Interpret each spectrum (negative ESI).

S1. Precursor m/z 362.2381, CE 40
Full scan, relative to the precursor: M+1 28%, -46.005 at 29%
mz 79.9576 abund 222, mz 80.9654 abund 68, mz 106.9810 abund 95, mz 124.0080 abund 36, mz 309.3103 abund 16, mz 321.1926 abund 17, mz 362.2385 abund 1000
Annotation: Ion formula C18H36NO4S-; adduct and structure open. Class: Fatty Acyls. tR 879 s.
Peak formulas, by exact mass: m/z 362.2385 C18H36NO4S- (precursor) | m/z 124.0080 C2H6NO3S- | m/z 106.9810 C2H3O3S- | m/z 80.9654 HO3S-

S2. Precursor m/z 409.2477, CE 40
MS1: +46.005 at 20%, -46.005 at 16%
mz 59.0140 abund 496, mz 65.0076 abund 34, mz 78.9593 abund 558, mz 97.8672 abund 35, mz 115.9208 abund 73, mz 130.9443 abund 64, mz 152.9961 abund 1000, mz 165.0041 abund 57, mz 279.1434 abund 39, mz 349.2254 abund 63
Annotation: Not annotated. tR 896 s.

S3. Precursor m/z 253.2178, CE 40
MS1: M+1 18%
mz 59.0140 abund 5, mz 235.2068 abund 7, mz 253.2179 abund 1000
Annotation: Ion formula C16H29O2-; adduct and structure open. May be an in-source fragment. tR 881 s.
Peak formulas, by exact mass: m/z 253.2179 C16H29O2- (precursor) | m/z 235.2068 C16H27O- (H2O lost) | m/z 59.0140 C2H3O2-

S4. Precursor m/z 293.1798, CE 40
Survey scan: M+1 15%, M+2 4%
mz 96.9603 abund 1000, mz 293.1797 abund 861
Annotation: Ion C14H29O4S-, likely [M-H]- of C14H30O4S; structure open. Class: Organic sulfuric acids and derivatives. tR 864 s.
Peak formulas, by exact mass: m/z 293.1797 C14H29O4S- (precursor) | m/z 96.9603 HO4S-
Possible structures for C14H30O4S [M-H]- (probability): Myristyl sulfate, CCCCCCCCCCCCCCOS(=O)(=O)O 0.30 | sodium-tetradecyl-sulfate, CCCCC(CC)CCC(CC(C)C)OS(=O)(=O)O 0.14 | none of these 0.56

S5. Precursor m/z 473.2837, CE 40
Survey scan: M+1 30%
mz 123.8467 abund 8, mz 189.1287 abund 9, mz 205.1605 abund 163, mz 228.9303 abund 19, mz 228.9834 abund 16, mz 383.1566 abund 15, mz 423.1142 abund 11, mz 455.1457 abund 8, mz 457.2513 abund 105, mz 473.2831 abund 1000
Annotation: Ion C28H42O4P-, likely [M-H]- of C28H43O4P; structure open. tR 896 s.
Peak formulas, by exact mass: m/z 473.2831 C28H42O4P- (precursor) | m/z 457.2513 C27H38O4P- (CH4 lost) | m/z 205.1605 C14H21O- | m/z 189.1287 C13H17O-
Possible structures for C28H43O4P [M-H]- (probability): bis(2,4-ditert-butylphenyl) hydrogen phosphate, CC(C)(C)c1ccc(OP(=O)(O)Oc2ccc(C(C)(C)C)cc2C(C)(C)C)c(C(C)(C)C)c1 0.44 | bis(3,5-ditert-butyl-4-hydroxyphenyl)phosphinic acid, CC(C)(C)c1cc(P(=O)(O)c2cc(C(C)(C)C)c(O)c(C(C)(C)C)c2)cc(C(C)(C)C)c1O 0.11 | bis(3,5-ditert-butylphenyl) hydrogen phosphate, CC(C)(C)c1cc(OP(=O)(O)Oc2cc(C(C)(C)C)cc(C(C)(C)C)c2)cc(C(C)(C)C)c1 0.04 | none of these 0.41

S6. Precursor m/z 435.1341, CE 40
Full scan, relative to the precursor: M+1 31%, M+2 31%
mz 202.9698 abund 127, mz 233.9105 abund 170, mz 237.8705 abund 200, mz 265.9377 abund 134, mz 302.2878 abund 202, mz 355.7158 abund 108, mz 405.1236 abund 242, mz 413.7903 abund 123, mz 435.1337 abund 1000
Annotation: No annotation. tR 875 s.

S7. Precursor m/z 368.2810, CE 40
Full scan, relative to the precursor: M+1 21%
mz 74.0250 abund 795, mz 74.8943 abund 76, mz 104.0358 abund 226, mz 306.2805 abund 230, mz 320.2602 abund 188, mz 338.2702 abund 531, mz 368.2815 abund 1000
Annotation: Ion C21H38NO4-, likely [M-H]- of C21H39NO4; structure open. Class: Carboxylic acids and derivatives. tR 890 s.
Peak formulas, by exact mass: m/z 368.2815 C21H38NO4- (precursor) | m/z 338.2702 C20H36NO3- (CH2O lost) | m/z 320.2602 C20H34NO2- (CH4O2 lost) | m/z 306.2805 C20H36NO- (CH2O3 lost) | m/z 104.0358 C3H6NO3- | m/z 74.0250 C2H4NO2-

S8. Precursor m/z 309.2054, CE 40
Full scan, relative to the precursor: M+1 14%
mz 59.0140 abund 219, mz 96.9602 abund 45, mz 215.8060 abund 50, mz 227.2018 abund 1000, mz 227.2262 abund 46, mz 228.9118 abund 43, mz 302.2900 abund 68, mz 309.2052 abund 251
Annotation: Ion C16H30NaO4-, likely [M-H+HCOONa]- of C15H30O2; structure open. Another ion of the same compound would help confirm this. tR 865 s.
Peak formulas, by exact mass: m/z 309.2052 C16H30NaO4- (precursor) | m/z 227.2018 C14H27O2- (C2H3NaO2 lost) | m/z 59.0140 C2H3O2-

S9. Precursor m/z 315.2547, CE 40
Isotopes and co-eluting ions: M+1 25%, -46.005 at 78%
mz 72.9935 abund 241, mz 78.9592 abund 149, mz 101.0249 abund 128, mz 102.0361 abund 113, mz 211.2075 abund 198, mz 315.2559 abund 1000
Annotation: Ion formula C18H35O4-; adduct and structure open. tR 892 s.
Peak formulas, by exact mass: m/z 315.2559 C18H35O4- (precursor) | m/z 211.2075 C14H27O- | m/z 101.0249 C4H5O3- | m/z 72.9935 C2HO3-

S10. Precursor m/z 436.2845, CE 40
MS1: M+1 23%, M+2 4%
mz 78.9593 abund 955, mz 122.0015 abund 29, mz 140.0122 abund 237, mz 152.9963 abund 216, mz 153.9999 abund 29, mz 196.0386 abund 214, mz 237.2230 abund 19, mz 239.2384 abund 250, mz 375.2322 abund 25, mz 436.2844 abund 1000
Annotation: Ion formula C21H43NO6P-; adduct and structure open. Class: Glycerophospholipids. tR 895 s.
Peak formulas, by exact mass: m/z 436.2844 C21H43NO6P- (precursor) | m/z 239.2384 C16H31O- | m/z 196.0386 C5H11NO5P- | m/z 152.9963 C3H6O5P- | m/z 140.0122 C2H7NO4P- | m/z 78.9593 O3P-

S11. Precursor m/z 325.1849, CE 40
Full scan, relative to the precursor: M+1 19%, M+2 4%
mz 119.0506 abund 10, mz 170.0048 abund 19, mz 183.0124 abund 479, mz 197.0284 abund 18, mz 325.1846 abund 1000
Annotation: Ion formula C18H29O3S-; adduct and structure open. Class: Benzene and substituted derivatives. tR 861 s.
Peak formulas, by exact mass: m/z 325.1846 C18H29O3S- (precursor) | m/z 183.0124 C8H7O3S-

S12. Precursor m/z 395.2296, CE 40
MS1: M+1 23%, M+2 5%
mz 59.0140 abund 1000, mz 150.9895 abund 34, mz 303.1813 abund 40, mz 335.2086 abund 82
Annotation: Level 4: C18H35O9-. tR 893 s.
Peak formulas, by exact mass: m/z 335.2086 C16H31O7- (C2H4O2 lost) | m/z 59.0140 C2H3O2-

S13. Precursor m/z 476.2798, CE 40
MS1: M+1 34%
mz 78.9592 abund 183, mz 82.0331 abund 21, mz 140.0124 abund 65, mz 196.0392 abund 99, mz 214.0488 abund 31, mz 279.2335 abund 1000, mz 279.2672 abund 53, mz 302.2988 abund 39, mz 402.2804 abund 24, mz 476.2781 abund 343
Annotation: Lipid: LPE 18:2 (C23H44NO7P, [M-H]-). tR 871 s.
Peak formulas, by exact mass: m/z 476.2781 C23H43NO7P- (precursor) | m/z 279.2335 C18H31O2- | m/z 196.0392 C5H11NO5P- | m/z 140.0124 C2H7NO4P- | m/z 78.9592 O3P-

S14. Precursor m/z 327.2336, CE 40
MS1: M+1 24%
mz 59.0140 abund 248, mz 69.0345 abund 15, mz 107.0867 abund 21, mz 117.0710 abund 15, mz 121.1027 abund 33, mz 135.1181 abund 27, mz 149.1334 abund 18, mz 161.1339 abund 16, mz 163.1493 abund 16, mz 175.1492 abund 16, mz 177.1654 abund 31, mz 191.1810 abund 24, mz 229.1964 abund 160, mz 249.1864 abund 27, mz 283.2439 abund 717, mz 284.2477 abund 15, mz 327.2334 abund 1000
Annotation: [M-H]- of FA 22:6, C22H32O2; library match, given at the level the spectrum supports. The chain is known only by its carbons and double bonds. Belongs to fatty acid. tR 877 s.
Peak formulas, by exact mass: m/z 327.2334 C22H31O2- (precursor) | m/z 283.2439 C21H31- (CO2 lost) | m/z 249.1864 C16H25O2- (C6H6 lost) | m/z 229.1964 C17H25- (C5H6O2 lost) | m/z 191.1810 C14H23- | m/z 177.1654 C13H21- | m/z 175.1492 C13H19- | m/z 163.1493 C12H19- | m/z 161.1339 C12H17- | m/z 149.1334 C11H17- | m/z 135.1181 C10H15- | m/z 121.1027 C9H13- | m/z 117.0710 C9H9- | m/z 107.0867 C8H11- | m/z 69.0345 C4H5O- | m/z 59.0140 C2H3O2-

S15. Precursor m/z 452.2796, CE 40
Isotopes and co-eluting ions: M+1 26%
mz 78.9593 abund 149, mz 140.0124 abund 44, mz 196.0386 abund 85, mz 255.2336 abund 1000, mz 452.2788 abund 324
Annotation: [M-H]- of LPE 16:0, C21H44NO7P (rule-based lipid annotation). Branching and the place of the chain on the backbone are not determined. tR 886 s.
Peak formulas, by exact mass: m/z 452.2788 C21H43NO7P- (precursor) | m/z 255.2336 C16H31O2- | m/z 196.0386 C5H11NO5P- | m/z 140.0124 C2H7NO4P- | m/z 78.9593 O3P-

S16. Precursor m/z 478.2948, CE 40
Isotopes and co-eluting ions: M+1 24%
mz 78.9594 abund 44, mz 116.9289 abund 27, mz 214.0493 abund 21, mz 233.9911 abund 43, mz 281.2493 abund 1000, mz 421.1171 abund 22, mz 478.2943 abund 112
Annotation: Fragments are those of a lysophosphatidylethanolamine. Mass fits LPE 18:1, C23H46NO7P, as [M-H]-. Double-bond position and branching are not determined. tR 883 s.
Peak formulas, by exact mass: m/z 478.2943 C23H45NO7P- (precursor) | m/z 281.2493 C18H33O2- | m/z 78.9594 O3P-

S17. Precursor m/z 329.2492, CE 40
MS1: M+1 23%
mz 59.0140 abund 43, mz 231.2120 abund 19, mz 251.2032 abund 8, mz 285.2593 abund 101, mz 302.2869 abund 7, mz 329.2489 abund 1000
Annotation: Ion C22H33O2-, likely [M-H]- of C22H34O2; structure open. Class: Fatty Acyls. tR 893 s.
Peak formulas, by exact mass: m/z 329.2489 C22H33O2- (precursor) | m/z 285.2593 C21H33- (CO2 lost) | m/z 251.2032 C16H27O2- (C6H6 lost) | m/z 231.2120 C17H27- (C5H6O2 lost) | m/z 59.0140 C2H3O2-

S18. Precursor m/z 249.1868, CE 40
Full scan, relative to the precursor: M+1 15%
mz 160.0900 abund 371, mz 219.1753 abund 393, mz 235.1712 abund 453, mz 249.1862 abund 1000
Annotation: Ion C16H25O2-, likely [M-H]- of C16H26O2; structure open. Class: Benzene and substituted derivatives. tR 894 s.
Peak formulas, by exact mass: m/z 249.1862 C16H25O2- (precursor) | m/z 235.1712 C15H23O2- (CH2 lost) | m/z 219.1753 C15H23O- (CH2O lost) | m/z 160.0900 C11H12O-•
Possible structures for C16H26O2 [M-H]- (probability): 2,6-ditert-butyl-4-(methoxymethyl)phenol, COCc1cc(C(C)(C)C)c(O)c(C(C)(C)C)c1 0.28 | 4-(methoxymethyl)-2,6-bis(2-methylpropyl)phenol, COCc1cc(CC(C)C)c(O)c(CC(C)C)c1 0.06 | Cc1cc(C(C)(C)CC(C)(C)C)cc(CO)c1O 0.06 | 2,6-di(butan-2-yl)-4-(methoxymethyl)phenol, CCC(C)c1cc(COC)cc(C(C)CC)c1O 0.04 | none of these 0.56

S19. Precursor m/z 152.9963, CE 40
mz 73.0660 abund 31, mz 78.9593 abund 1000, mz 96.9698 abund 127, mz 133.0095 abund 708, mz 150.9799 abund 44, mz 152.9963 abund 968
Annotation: Ion formula C3H6O5P-; adduct and structure open. tR 861 s.
Peak formulas, by exact mass: m/z 152.9963 C3H6O5P- (precursor) | m/z 96.9698 H2O4P- (C3H4O lost) | m/z 78.9593 O3P- (C3H6O2 lost)

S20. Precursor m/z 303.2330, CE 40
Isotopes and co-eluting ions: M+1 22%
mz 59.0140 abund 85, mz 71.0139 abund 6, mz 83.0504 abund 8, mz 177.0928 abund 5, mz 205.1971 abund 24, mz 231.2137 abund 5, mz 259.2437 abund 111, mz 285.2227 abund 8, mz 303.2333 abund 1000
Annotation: C20H32O2, seen as [M-H]-: FA 20:4. Class: fatty acid. tR 883 s.
Peak formulas, by exact mass: m/z 303.2333 C20H31O2- (precursor) | m/z 285.2227 C20H29O- (H2O lost) | m/z 259.2437 C19H31- (CO2 lost) | m/z 205.1971 C15H25- (C5H6O2 lost) | m/z 177.0928 C11H13O2- | m/z 83.0504 C5H7O- | m/z 71.0139 C3H3O2- | m/z 59.0140 C2H3O2-

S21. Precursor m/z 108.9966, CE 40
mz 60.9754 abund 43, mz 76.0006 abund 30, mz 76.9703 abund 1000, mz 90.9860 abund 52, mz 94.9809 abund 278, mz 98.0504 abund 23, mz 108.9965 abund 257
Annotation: Unknown. tR 861 s.

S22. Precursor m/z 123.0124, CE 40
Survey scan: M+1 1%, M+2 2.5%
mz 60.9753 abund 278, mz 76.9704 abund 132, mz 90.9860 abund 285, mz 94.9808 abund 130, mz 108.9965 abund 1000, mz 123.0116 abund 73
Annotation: Ion formula probably C3H7O3S-. tR 871 s.
Peak formulas, by exact mass: m/z 123.0116 C3H7O3S- (precursor) | m/z 108.9965 C2H5O3S- (CH2 lost) | m/z 94.9808 CH3O3S- (C2H4 lost) | m/z 90.9860 C2H3O2S- (CH4O lost) | m/z 76.9704 CHO2S- (C2H6O lost) | m/z 60.9753 CHOS- (C2H6O2 lost)

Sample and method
Instrument: Thermo Q Exactive HF hybrid Orbitrap
Preparation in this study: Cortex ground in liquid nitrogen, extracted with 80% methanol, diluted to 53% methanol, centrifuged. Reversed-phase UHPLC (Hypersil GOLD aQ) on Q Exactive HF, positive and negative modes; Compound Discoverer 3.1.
Run type: pooled QC
This injection: material: Brain cortex; chromatography: Reversed phase; Thermo Hypersil GOLD aQ (100 x 2.1mm,1.9um)
Data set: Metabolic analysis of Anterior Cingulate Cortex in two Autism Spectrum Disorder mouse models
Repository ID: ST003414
